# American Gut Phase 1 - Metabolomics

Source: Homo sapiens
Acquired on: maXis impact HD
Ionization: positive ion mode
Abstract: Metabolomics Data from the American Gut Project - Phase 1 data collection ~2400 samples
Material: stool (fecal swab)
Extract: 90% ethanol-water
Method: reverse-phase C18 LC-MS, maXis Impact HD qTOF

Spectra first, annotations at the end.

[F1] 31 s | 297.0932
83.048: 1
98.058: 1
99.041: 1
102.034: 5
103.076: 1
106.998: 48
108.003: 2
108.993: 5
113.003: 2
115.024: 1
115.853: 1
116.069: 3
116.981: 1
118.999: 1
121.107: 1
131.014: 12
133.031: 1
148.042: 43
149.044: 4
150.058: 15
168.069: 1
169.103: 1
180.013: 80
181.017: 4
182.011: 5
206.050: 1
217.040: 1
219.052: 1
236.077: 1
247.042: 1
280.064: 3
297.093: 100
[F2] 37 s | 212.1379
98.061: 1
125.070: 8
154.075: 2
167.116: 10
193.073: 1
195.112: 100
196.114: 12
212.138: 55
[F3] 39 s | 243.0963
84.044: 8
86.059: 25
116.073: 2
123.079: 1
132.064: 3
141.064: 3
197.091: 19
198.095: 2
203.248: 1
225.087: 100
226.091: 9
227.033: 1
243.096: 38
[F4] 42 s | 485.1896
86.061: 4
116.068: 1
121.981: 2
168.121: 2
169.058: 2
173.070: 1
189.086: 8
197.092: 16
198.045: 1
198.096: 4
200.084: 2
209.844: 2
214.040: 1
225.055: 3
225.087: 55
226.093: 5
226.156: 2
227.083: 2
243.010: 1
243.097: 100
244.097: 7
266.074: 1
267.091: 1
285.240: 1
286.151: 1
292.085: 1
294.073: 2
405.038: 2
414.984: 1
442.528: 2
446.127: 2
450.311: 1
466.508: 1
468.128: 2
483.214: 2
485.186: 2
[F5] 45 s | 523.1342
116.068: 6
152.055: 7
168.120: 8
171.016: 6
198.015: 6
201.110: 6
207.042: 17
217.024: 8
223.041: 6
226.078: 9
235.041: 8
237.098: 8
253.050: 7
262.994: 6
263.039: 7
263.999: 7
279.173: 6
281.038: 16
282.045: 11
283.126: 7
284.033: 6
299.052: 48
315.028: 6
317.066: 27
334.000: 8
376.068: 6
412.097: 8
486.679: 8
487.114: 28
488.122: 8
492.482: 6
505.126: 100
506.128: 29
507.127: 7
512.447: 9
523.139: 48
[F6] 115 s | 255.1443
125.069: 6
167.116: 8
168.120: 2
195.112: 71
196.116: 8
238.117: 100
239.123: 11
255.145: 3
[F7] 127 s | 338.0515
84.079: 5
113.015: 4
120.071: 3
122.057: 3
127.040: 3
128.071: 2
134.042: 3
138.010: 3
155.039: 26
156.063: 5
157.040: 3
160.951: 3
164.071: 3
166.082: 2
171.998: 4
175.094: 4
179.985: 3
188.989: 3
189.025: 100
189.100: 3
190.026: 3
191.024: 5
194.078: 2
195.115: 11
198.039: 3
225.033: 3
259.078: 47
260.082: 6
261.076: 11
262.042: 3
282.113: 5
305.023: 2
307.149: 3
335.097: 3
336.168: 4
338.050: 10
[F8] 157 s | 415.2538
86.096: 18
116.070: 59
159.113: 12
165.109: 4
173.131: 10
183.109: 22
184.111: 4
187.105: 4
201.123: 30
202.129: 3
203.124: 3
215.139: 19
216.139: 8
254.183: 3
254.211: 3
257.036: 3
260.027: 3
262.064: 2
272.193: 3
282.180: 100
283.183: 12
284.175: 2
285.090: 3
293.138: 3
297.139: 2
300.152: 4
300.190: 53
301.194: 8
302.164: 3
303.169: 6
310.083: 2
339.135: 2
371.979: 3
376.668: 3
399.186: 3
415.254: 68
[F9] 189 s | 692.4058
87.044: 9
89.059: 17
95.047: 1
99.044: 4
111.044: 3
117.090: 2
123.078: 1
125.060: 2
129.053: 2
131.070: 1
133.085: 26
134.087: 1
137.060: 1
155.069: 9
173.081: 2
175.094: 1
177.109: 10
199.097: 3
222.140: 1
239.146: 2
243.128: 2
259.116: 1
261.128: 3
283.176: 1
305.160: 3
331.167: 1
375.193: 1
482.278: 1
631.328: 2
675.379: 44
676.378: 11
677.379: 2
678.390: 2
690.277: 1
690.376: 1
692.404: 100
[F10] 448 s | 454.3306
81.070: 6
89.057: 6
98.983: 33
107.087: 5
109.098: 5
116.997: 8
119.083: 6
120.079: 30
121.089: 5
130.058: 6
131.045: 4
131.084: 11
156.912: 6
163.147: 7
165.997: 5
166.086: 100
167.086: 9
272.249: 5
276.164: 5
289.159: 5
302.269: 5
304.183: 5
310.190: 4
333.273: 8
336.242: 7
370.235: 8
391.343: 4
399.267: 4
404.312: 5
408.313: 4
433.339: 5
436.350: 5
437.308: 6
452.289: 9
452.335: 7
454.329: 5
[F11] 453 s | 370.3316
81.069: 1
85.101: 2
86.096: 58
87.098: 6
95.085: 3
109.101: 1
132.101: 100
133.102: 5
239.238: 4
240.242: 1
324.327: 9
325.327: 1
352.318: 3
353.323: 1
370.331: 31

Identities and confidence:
F1 (297.0932): Penicillamine disulfide, C10H20N2O4S2, [M+H]+, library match (level 2). SMILES CC(C)(SSC(C)(C)C(N)C(=O)O)C(N)C(=O)O. (Organic acids and derivatives > Carboxylic acids and derivatives).
Peaks: 106.998: C3H7S2+; 116.069: C5H10NO2+ (*C(C)(C)C(N)C(=O)O); 133.031: C5H9O2S+; 148.042: C5H10NO2S+ (*SC(C)(C)C(N)C(=O)O); 150.058: C5H12NO2S+ (*SC(C)(C)C(N)C(=O)O); 180.013: C5H10NO2S2+ (*SSC(C)(C)C(N)C(=O)O); 280.064: C10H18NO4S2+ (NH3 lost); 297.093: precursor
F2 (212.1379): The ion is C10H18N3O2+. Likely class: Carboxylic acids and derivatives. Estimated probability 0.99.
Peaks: 125.070: C6H9N2O+ (C4H9NO lost); 195.112: C10H15N2O2+ (NH3 lost); 212.138: precursor
Structure candidates, most likely first: O=C1C2CCCN2C(=O)C2CCCN12 as [M+NH4]+: 17%; NCCCC1NC(=O)C2CCCN2C1=O as [M+H]+: 4%; other: 79%
F3 (243.0963): The ion is C10H15N2O5+. Likely class: Carboxylic acids and derivatives.
Peaks: 84.044: C4H6NO+; 86.059: C4H8NO+; 197.091: C9H13N2O3+ (CH2O2 lost); 225.087: C10H13N2O4+ (H2O lost); 243.096: precursor
F4 (485.1896): The ion is C20H29N4O10+.
Peaks: 189.086: C7H13N2O4+; 197.092: C12H11N3+•; 225.087: C10H13N2O4+; 243.097: C10H15N2O5+; 244.097: C14H14NO3+; 485.186: precursor
F5 (523.1342): Precursor ion composition C19H21ClFN10O5+; no structure assigned.
Peaks: 487.114: C19H17ClFN10O3+ (2 H2O lost); 505.126: C19H19ClFN10O4+ (H2O lost)
F6 (255.1443): The ion is C11H19N4O3+.
Peaks: 167.116: C9H15N2O+ (C2H4N2O2 lost); 195.112: C10H15N2O2+ (CH4N2O lost); 238.117: C11H16N3O3+ (NH3 lost); 255.145: precursor
F7 (338.0515): [M+H]+ of C8H15N7O2S3. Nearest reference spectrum famotidine, N=C(N)Nc1nc(CSCCC(=N)NS(N)(=O)=O)cs1; the fit is partial, so an isomer is as likely. Belongs to Azoles.
Peaks: 171.998: C5H6N3S2+; 189.025: C5H9N4S2+; 259.078: C8H15N6S2+ (HNO2S lost); 338.050: precursor
F8 (415.2538): Likely formula C19H34N4O6 ([M+H]+, ion C19H35N4O6+). Likely class: Polypeptides. Estimated probability 0.97.
Peaks: 86.096: C5H12N+; 116.070: C5H10NO2+; 159.113: C7H15N2O2+; 173.131: C13H17+; 201.123: C9H17N2O3+; 215.139: C10H19N2O3+; 282.180: C14H24N3O3+; 300.152: C13H22N3O5+; 300.190: C14H26N3O4+; 303.169: C17H23N2O3+; 415.254: precursor
Structure candidates for C19H34N4O6 [M+H]+, most likely first: CC(C)CC(N)C(=O)NC(CO)C(=O)NC(C(=O)N1CCCC1C(=O)O)C(C)C (in silico): 12%; CCC(C)C(N)C(=O)NC(CO)C(=O)NC(C(=O)N1CCCC1C(=O)O)C(C)C (in silico): 7%; other: 81%
F9 (692.4058): Likely formula C30H58O16 ([M+NH4]+, ion C30H62NO16+).
Peaks: 87.044: C4H7O2+; 89.059: C4H9O2+; 99.044: C5H7O2+; 111.044: C6H7O2+; 117.090: C6H13O2+; 129.053: C6H9O3+; 133.085: C6H13O3+; 155.069: C8H11O3+; 173.081: C8H13O4+; 239.146: C10H23O6+; 675.379: C30H59O16+ (NH3 lost); 692.404: precursor
Structure candidates for C30H58O16 [M+NH4]+, most likely first: OCCOCCOCCOCCOCCOCCOC1COC2C(OCCOCCOCCOCCOCCOCCO)COC12 (in silico): 8%; O=C(O)CCCCC(=O)OCCOCCOCCOCCOCCOCCOCCOCCOCCOCCOCCOCCO: 4%; O=C(CCCCC(=O)OCCOCCOCCOCCOCCOCCO)OCCOCCOCCOCCOCCOCCO (in silico): 3%; other: 85%
F10 (454.3306): Likely formula C29H43NO3 ([M+H]+, ion C29H44NO3+). Likely class: Carboxylic acids and derivatives.
Peaks: 81.070: C6H9+; 120.079: C8H10N+; 131.084: C10H11+; 163.147: C12H19+; 166.086: C9H12NO2+; 302.269: C17H36NO3+; 370.235: C23H32NO3+ (C6H12 lost); 404.312: C25H42NO3+ (C4H2 lost); 454.329: precursor
F11 (370.3316): C22H43NO3, seen as [M+H]+. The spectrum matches Leu-C16:0, CCCCCCCCCCCCCCCC(=O)NC(CC(C)C)C(=O)O (MSI level 2). Branching and double-bond position are not determined by this spectrum.
Peaks: 81.069: C6H9+; 85.101: C6H13+; 86.096: C5H12N+; 95.085: C7H11+; 109.101: C8H13+; 132.101: C6H14NO2+; 370.331: precursor
